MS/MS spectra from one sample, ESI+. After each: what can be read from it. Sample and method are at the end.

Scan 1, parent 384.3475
strong (>30%): 338.3421 [C22H44NO+ (CH2O2 lost)] 321.3156 [C22H41O+ (CH5NO2 lost)]
medium (5-30%): 97.1012 [C7H13+] 303.3054 [C22H39+ (CH7NO3 lost)] 83.0859 [C6H11+] 95.0857 [C7H11+] 135.1169 [C10H15+] 121.1013 [C9H13+] 81.0702 [C6H9+] 111.1169 [C8H15+] 100.0761 [C5H10NO+] 149.1324 [C11H17+] 109.1015 [C8H13+] 111.0804 [C7H11O+] 114.0917 [C6H12NO+] 163.1477 [C12H19+] 125.0962 [C8H13O+] 123.1168 [C9H15+] 97.0647 [C6H9O+] 91.9044 151.1482 [C11H19+] 333.7385 104.0507
weak (<5%): 85.9790 115.1078 123.1082 128.1077 [C7H14NO+]
Ion C23H46NO3+, likely [M+H]+ of C23H45NO3; structure open. Retention 5.8 min.
Candidates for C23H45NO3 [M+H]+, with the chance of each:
23-amino-23-oxotricosanoic acid, NC(=O)CCCCCCCCCCCCCCCCCCCCCC(=O)O 0.14
none of these 0.86

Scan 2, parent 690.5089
strong (>30%): 535.4730 [C34H63O4+] 299.2586 [C18H35O3+]
medium (5-30%): 81.0702 [C6H9+] 95.0857 [C7H11+] 549.4888 [C35H65O4+] 121.1015 [C9H13+] 690.5169 109.1015 [C8H13+] 83.0859 [C6H11+] 135.1171 [C10H15+] 97.1012 [C7H13+] 123.1171 [C9H15+] 107.0859 [C8H11+] 97.0648 [C6H9O+] 85.1014 [C6H13+]
weak (<5%): 93.0700 [C7H9+] 137.1328 [C10H17+] 219.2108 [C16H27+] 79.0546 [C6H7+] 149.1330 [C11H17+] 111.1171 [C8H15+]
The ion is C37H73NO8P+. Retention 6.0 min.

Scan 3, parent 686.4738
strong (>30%): 164.0086 [C2H8NNaO4P+] 120.9663 545.4545 [C33H62NaO4+] 523.4725 [C33H63O4+] 686.4744 [C35H70NNaO8P+ precursor]
medium (5-30%): 643.4318 [C33H65NaO8P+ (C2H5N lost)] 95.0857 [C7H11+] 81.0702 [C6H9+] 109.1013 [C8H13+] 83.0857 [C6H11+] 531.4393 [C32H60NaO4+] 97.1013 [C7H13+] 123.1169 [C9H15+] 629.4183 509.4580 [C32H61O4+]
weak (<5%): 85.1014 [C6H13+]
Ion C35H70NNaO8P+, likely [M+Na]+ of C35H70NO8P; structure open. Class: Glycerophospholipids. Retention 5.5 min.

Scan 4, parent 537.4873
strong (>30%): 537.4884 [C34H65O4+ precursor] 95.0857 [C7H11+] 81.0701 [C6H9+]
medium (5-30%): 109.1014 [C8H13+] 83.0858 [C6H11+] 97.1013 [C7H13+] 123.1169 [C9H15+] 85.1014 [C6H13+] 111.1170 [C8H15+] 137.1327 [C10H17+]
weak (<5%): 282.2791 125.1326 [C9H17+] 151.1485 [C11H19+] 239.2378 [C16H31O+]
Precursor ion composition C34H65O4+; no structure assigned. Retention 5.5 min.

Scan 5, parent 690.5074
strong (>30%): 535.4725 [C34H63O4+] 299.2583 [C18H35O3+] 549.4880 [C35H65O4+]
medium (5-30%): 81.0701 [C6H9+] 95.0856 [C7H11+] 121.1013 [C9H13+] 109.1013 [C8H13+] 83.0857 [C6H11+] 135.1169 [C10H15+] 97.1013 [C7H13+] 107.0856 [C8H11+] 123.1169 [C9H15+] 97.0650 [C6H9O+] 85.1014 [C6H13+] 93.0700 [C7H9+] 79.0544 [C6H7+] 111.1170 [C8H15+] 149.1328 [C11H17+] 137.1327 [C10H17+] 219.2109 [C16H27+] 163.1480 [C12H19+]
weak (<5%): 353.2668
PE 32:1, C37H72NO8P, [M+H]+; phosphatidylethanolamine by its class-specific fragments. Retention 5.6 min.

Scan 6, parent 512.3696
strong (>30%): 115.0867 [C5H11N2O+]
medium (5-30%): 102.0551 [C4H8NO2+] 84.0446 [C4H6NO+] 268.2638 [C17H34NO+] 398.2906 [C22H40NO5+] 370.2956 [C21H40NO4+]
Ion C27H50N3O6+, likely [M+H]+ of C27H49N3O6; structure open. Retention 5.2 min.
Candidates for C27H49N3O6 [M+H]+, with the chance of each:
CCCCCCCCCCCCCCC(O)CC(=O)NC(CCC(=O)O)C(=O)N1CCCC1C(N)=O (in silico) 0.06
CCCCCCCCCCCCCCC(O)CC(=O)NC(CCC(=O)O)C(=O)NC1CCCNC1=O (in silico) 0.04
none of these 0.90

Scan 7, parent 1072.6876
strong (>30%): 1072.6888 [C54H95N7NaO13+ precursor] 391.2686
medium (5-30%): 481.2644 320.2315 [C16H31N3NaO2+] 463.2538 756.5291 594.3480 365.2518 707.4308 828.5081 685.4893
weak (<5%): 551.5064 299.2605 [C21H33N+•] 327.2903 [C20H39O3+] 164.0688 586.4187 267.1693 846.5278 85.0288 [C4H5O2+] 959.6024 [C48H84N6NaO12+] 375.2727 405.2827 [C17H37N6O5+] 368.1790 388.2444 712.5092 278.1838 [C13H25N3NaO2+] 348.2295 379.1544
Surfactin D, CC(C)CCCCCCCCCCC1CC(=O)NC(CCC(=O)O)C(=O)NC(CC(C)C)C(=O)NC(CC(C)C)C(=O)NC(C(C)C)C(=O)NC(CC(=O)O)C(=O)NC(CC(C)C)C(=O)NC(CC(C)C)C(=O)O1 or a close isomer (C54H95N7O13, [M+Na]+). Class: Peptidomimetics. Retention 5.8 min.
Candidates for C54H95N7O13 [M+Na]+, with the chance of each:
Surfactin D, CC(C)CCCCCCCCCCC1CC(=O)NC(CCC(=O)O)C(=O)NC(CC(C)C)C(=O)NC(CC(C)C)C(=O)NC(C(C)C)C(=O)NC(CC(=O)O)C(=O)NC(CC(C)C)C(=O)NC(CC(C)C)C(=O)O1 0.35
CCC(C)CCCCCCCCC1CC(=O)NC(CCC(=O)OC)C(=O)NC(CC(C)C)C(=O)NC(CC(C)C)C(=O)NC(C(C)C)C(=O)NC(CC(=O)O)C(=O)NC(CC(C)C)C(=O)NC(CC(C)C)C(=O)O1 0.09
CCCC1NC(=O)C(CCC(=O)O)NC(=O)CC(CCCCCCCCCCCC(C)C)OC(=O)C(C(C)C)NC(=O)C(CC(C)C)NC(=O)C(CC(=O)O)NC(=O)C(CC(C)C)NC(=O)C(CC(C)C)NC1=O 0.07
CCC(C)C1NC(=O)C(CC(C)C)NC(=O)C(CC(=O)O)NC(=O)C(C(C)C)NC(=O)C(CC(C)C)NC(=O)C(CC(C)C)NC(=O)C(CCC(=O)O)NC(=O)CC(CCCCCCCCCCC(C)C)OC1=O (in silico) 0.04
CCC(C)CCCCCCCCC1CC(=O)NC(CCC(=O)OC)C(=O)NC(CC(C)C)C(=O)NC(CC(C)C)C(=O)NC(C(C)C)C(=O)NC(CC(=O)O)C(=O)NC(CC(C)C)C(=O)NC(C(C)CC)C(=O)O1 0.04
none of these 0.41

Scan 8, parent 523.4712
strong (>30%): 523.4725 [C33H63O4+ precursor] 95.0856 [C7H11+] 81.0701 [C6H9+]
medium (5-30%): 109.1013 [C8H13+] 83.0858 [C6H11+] 97.1013 [C7H13+] 123.1169 [C9H15+] 85.1013 [C6H13+] 111.1170 [C8H15+] 137.1326 [C10H17+] 151.1482 [C11H19+]
weak (<5%): 125.1327 [C9H17+] 207.2108 [C15H27+] 225.2212 [C15H29O+]
Ion formula probably C33H63O4+. Retention 5.6 min.

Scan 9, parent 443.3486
strong (>30%): 118.0864 [C5H12NO2+] 326.2694 [C19H36NO3+] 129.1024 [C6H13N2O+] 175.1080 [C7H15N2O3+] 298.2746 [C18H36NO2+] 280.2638 [C18H34NO+]
medium (5-30%): 86.0965 [C5H12N+] 132.1018 [C6H14NO2+] 95.0857 [C7H11+] 308.2580 [C19H34NO2+] 97.1012 [C7H13+] 157.0970 [C7H13N2O2+]
weak (<5%): 251.2381 [C17H31O+] 127.0392 [C6H7O3+] 233.2266 [C17H29+] 121.1013 [C9H13+]
Ion C24H47N2O5+, likely [M+H]+ of C24H46N2O5; structure open. Retention 5.4 min.
Candidates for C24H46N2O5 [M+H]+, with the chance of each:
CCCCCCCCCCCCCCC(O)CC(=O)NCC(=O)NC(C(=O)O)C(C)C (in silico) 0.22
none of these 0.78

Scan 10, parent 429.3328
strong (>30%): 312.2902 [C19H38NO2+] 340.2841 [C20H38NO3+ (C3H7NO2 lost)]
medium (5-30%): 159.0772 [C6H11N2O3+] 294.2791 [C19H36NO+] 161.0918 [C6H13N2O3+] 160.0798 90.0549 [C3H8NO2+] 113.0712 [C5H9N2O+] 91.9059 412.3278
weak (<5%): 140.9599 114.0556 [C5H8NO2+]
Ion C23H45N2O5+, likely [M+H]+ of C23H44N2O5; structure open. Class: Carboxylic acids and derivatives. Retention 5.4 min.
Candidates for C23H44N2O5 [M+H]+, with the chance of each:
CCCCCCCCCCCCCCC(O)CC(=O)NC(C)C(=O)NC(C)C(=O)O (in silico) 0.17
none of these 0.83

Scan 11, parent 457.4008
strong (>30%): 457.4005 [C26H53N2O4+ precursor] 116.0707 [C5H10NO2+]
medium (5-30%): 398.3268 [C23H44NO4+ (C3H9N lost)] 158.0813 [C7H12NO3+] 380.3162 [C23H42NO3+ (C3H11NO lost)] 84.0810 [C5H10N+]
weak (<5%): 112.0758 [C6H10NO+] 88.0758 [C4H10NO+] 334.3101 189.1234 [C8H17N2O3+]
The ion is C26H53N2O4+. Retention 5.3 min.

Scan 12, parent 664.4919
strong (>30%): 525.4789
medium (5-30%): 95.0857 [C7H11+] 524.4758 81.0701 [C6H9+] 551.5034 523.4730 [C33H63O4+] 109.1013 [C8H13+] 83.0858 [C6H11+] 97.1012 [C7H13+] 123.1168 [C9H15+] 511.4641 111.1170 [C8H15+] 85.1014 [C6H13+] 96.0890
weak (<5%): 82.0735
The ion is C35H71NO8P+. Class: Glycerophospholipids. Retention 5.6 min.

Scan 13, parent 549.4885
strong (>30%): 549.4893 [C35H65O4+ precursor] 299.2586 [C18H35O3+] 95.0857 [C7H11+] 81.0701 [C6H9+] 109.1015 [C8H13+]
medium (5-30%): 121.1014 [C9H13+] 83.0857 [C6H11+] 97.1015 [C7H13+] 135.1171 [C10H15+] 123.1168 [C9H15+] 107.0859 [C8H11+] 93.0701 [C7H9+] 111.1170 [C8H15+] 97.0650 [C6H9O+] 79.0546 [C6H7+] 85.1016 [C6H13+] 149.1331 [C11H17+] 233.2272 [C17H29+] 137.1331 [C10H17+] 299.2913 91.9029 163.1488 [C12H19+] 353.2708 125.1328 [C9H17+]
weak (<5%): 151.1488 [C11H19+]
The ion is C35H65O4+. Retention 6.0 min.

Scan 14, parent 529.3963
strong (>30%): 115.0867 [C5H11N2O+]
medium (5-30%): 102.0551 [C4H8NO2+] 398.2907 [C22H40NO5+] 84.0447 [C4H6NO+] 268.2639 [C17H34NO+] 370.2954 [C21H40NO4+]
The ion is C27H53N4O6+. This ion alone may not settle the call. Retention 5.2 min.

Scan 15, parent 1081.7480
strong (>30%): 86.0966 [C5H12N+] 227.1758 [C12H23N2O2+]
medium (5-30%): 199.1808 [C11H23N2O+] 685.4508 201.1239 [C9H17N2O3+] 352.2497 84.0447 [C4H6NO+] 370.2598 328.1881 441.2714 102.0550 [C4H8NO2+] 229.1181 [C10H17N2O4+] 1036.6799 245.1865 [C12H25N2O3+] 465.3297 130.0501 [C5H8NO3+] 596.4285 483.3440 296.1991 342.2041 [C17H24N7O+] 283.2016 [C15H27N2O3+] 185.1651 [C10H21N2O+] 255.1705 [C13H23N2O3+] 154.1594 [C10H20N+] 395.2667
weak (<5%): 170.1176 [C9H16NO2+] 578.4118 282.1783 [C9H24N5O5+]
Ion C55H101N8O13+, likely [M+NH4]+ of C55H97N7O13; structure open. Retention 5.7 min.

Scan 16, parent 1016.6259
strong (>30%): 1016.6266 [C50H87N7NaO13+ precursor]
medium (5-30%): 391.2695 481.2621 320.2300 [C13H30N5O4+] 463.2547 693.4200 594.3520 786.4651
weak (<5%): 714.4817 365.2526 [C17H34N4NaO3+] 917.5615 91.9030 346.1982 643.4413 590.3769 366.2400 544.3725 846.6954 934.9045 761.3666 368.1772 812.8320 941.5993 [C50H81N6O11+ (H6NNaO2 lost)] 804.4789 449.8786
Ion C50H87N7NaO13+, likely [M+Na]+ of C50H87N7O13; structure open. Retention 5.6 min.
Candidates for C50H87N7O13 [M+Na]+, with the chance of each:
CC(C)CCCCCCCC1CC(=O)NC(CCC(=O)O)C(=O)NC(CC(C)C)C(=O)NC(CC(C)C)C(=O)NC(C(C)C)C(=O)NC(CC(=O)O)C(=O)NC(CC(C)C)C(=O)NC(C(C)C)C(=O)O1 0.43
CCC(C)CCCCCCC1CC(=O)NC(CCC(=O)O)C(=O)NC(CC(C)C)C(=O)NC(CC(C)C)C(=O)NC(C(C)C)C(=O)NC(CC(=O)O)C(=O)NC(CC(C)C)C(=O)NC(C(C)C)C(=O)O1 0.06
none of these 0.51

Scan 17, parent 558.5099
strong (>30%): 299.2587 [C18H35O3+] 523.4728 [C33H63O4+ (H2O + NH3 lost)]
medium (5-30%): 95.0857 [C7H11+] 81.0702 [C6H9+] 109.1014 [C8H13+] 83.0858 [C6H11+] 85.1014 [C6H13+] 123.1170 [C9H15+] 97.1014 [C7H13+]
weak (<5%): 111.1170 [C8H15+]
diacylglycerol; DG 15:0_15:0; C33H64O5; [M+NH4]+. Retention 6.0 min.

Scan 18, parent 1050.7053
strong (>30%): 86.0966 [C5H12N+]
medium (5-30%): 199.1805 [C11H23N2O+] 227.1757 [C12H23N2O2+] 201.1236 [C9H17N2O3+] 102.0551 [C4H8NO2+] 84.0446 [C4H6NO+] 366.2653 229.1187 [C10H17N2O4+] 685.4493 384.2743 [C21H38NO5+] 342.2024 [C16H28N3O5+] 130.0503 [C5H8NO3+] 254.2484 [C16H32NO+] 441.2707 245.1864 [C12H25N2O3+] 497.3604 296.1969 [C15H26N3O3+] 183.1134 [C9H15N2O2+] 699.4663
weak (<5%): 154.1593 [C10H20N+] 170.1176 [C9H16NO2+] 455.2884 283.2024 [C15H27N2O3+] 352.2486 [C20H34NO4+] 328.1876 267.2450 356.2800 [C20H38NO4+] 255.1707 [C13H23N2O3+]
Ion C54H96N7O13+, likely [M+H]+ of C54H95N7O13; structure open. Retention 5.8 min.
Candidates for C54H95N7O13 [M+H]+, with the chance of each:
CC(C)CCCCCCCCCC1CC(=O)NC(CCC(=O)O)C(=O)NC(CC(C)C)C(=O)NC(CC(C)C)C(=O)NC(CC(C)C)C(=O)NC(CC(=O)O)C(=O)NC(CC(C)C)C(=O)NC(CC(C)C)C(=O)O1 (in silico) 0.19
[Ile4,7]Surfactin, CCCCCCCCCCCCC1CC(=O)NC(CCC(=O)O)C(=O)NC(CC(C)C)C(=O)NC(CC(C)C)C(=O)NC(C(C)CC)C(=O)NC(CC(=O)O)C(=O)NC(CC(C)C)C(=O)NC(C(C)CC)C(=O)O1 0.03
none of these 0.78

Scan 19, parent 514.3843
strong (>30%): 115.0867 [C5H11N2O+] 102.0551 [C4H8NO2+] 133.0973 [C5H13N2O2+] 116.0708 [C5H10NO2+]
medium (5-30%): 84.0446 [C4H6NO+] 116.0901 514.3851 [C27H52N3O6+ precursor]
weak (<5%): 226.1192 [C10H16N3O3+]
Ion C27H52N3O6+, likely [M+H]+ of C27H51N3O6; structure open. Retention 5.1 min.
Candidates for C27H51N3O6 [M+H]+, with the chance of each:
CCCCCCCCCCCCCCCCC(=O)NC(CCC(=O)O)C(=O)NC(CCCN)C(=O)O (in silico) 0.12
CCC(C)CCCCCCCCCCCCC(=O)NC(CCC(=O)O)C(=O)NC(CCCN)C(=O)O (in silico) 0.04
CC(C)CCCCCCCCCCCCCC(=O)NC(CCC(=O)O)C(=O)NC(CCCN)C(=O)O (in silico) 0.03
none of these 0.81

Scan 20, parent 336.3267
strong (>30%): 95.0856 [C7H11+] 81.0702 [C6H9+] 319.3007 [C22H39O+ (NH3 lost)] 109.1013 [C8H13+] 97.1014 [C7H13+] 83.0857 [C6H11+] 301.2895 [C22H37+ (H2O + NH3 lost)] 123.1168 [C9H15+] 336.3272 [C22H42NO+ precursor]
medium (5-30%): 121.1014 [C9H13+] 135.1170 [C10H15+] 133.1012 [C10H13+] 137.1328 [C10H17+] 93.0699 [C7H9+] 107.0858 [C8H11+] 114.0916 [C6H12NO+] 147.1171 [C11H15+] 100.0758 [C5H10NO+] 161.1326 [C12H17+] 119.0858 [C9H11+] 79.0545 [C6H7+] 151.1480 [C11H19+] 97.0651 [C6H9O+] 111.1167 [C8H15+] 89.0598 149.1328 [C11H17+] 111.0805 [C7H11O+] 151.0968
Ion C22H42NO+, likely [M+H]+ of C22H41NO; structure open. Retention 5.5 min.

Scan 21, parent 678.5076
strong (>30%): 523.4728 [C33H63O4+]
medium (5-30%): 537.4883 [C34H65O4+] 95.0857 [C7H11+] 81.0702 [C6H9+] 109.1014 [C8H13+] 83.0858 [C6H11+] 97.1013 [C7H13+] 123.1170 [C9H15+] 85.1014 [C6H13+] 111.1169 [C8H15+]
weak (<5%): 137.1327 [C10H17+]
The ion is C36H73NO8P+. Retention 5.9 min.

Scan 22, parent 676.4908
strong (>30%): 535.4727 [C34H63O4+] 299.2584 [C18H35O3+]
medium (5-30%): 95.0856 [C7H11+] 81.0702 [C6H9+] 121.1013 [C9H13+] 109.1013 [C8H13+] 135.1170 [C10H15+] 83.0857 [C6H11+] 123.1168 [C9H15+] 97.1013 [C7H13+] 93.0700 [C7H9+] 107.0857 [C8H11+] 219.2113 [C16H27+] 97.0649 [C6H9O+] 111.1168 [C8H15+] 268.2641 [C17H34NO+]
weak (<5%): 521.4579 [C33H61O4+] 137.1328 [C10H17+]
Fragments are those of a phosphatidylethanolamine. Mass fits PE 31:1, C36H70NO8P, as [M+H]+. Retention 5.4 min.

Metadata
Sample origin: Bacillus subtilis
MS platform: Q Exactive
Dataset: Bacillus-Fungus interaction IV
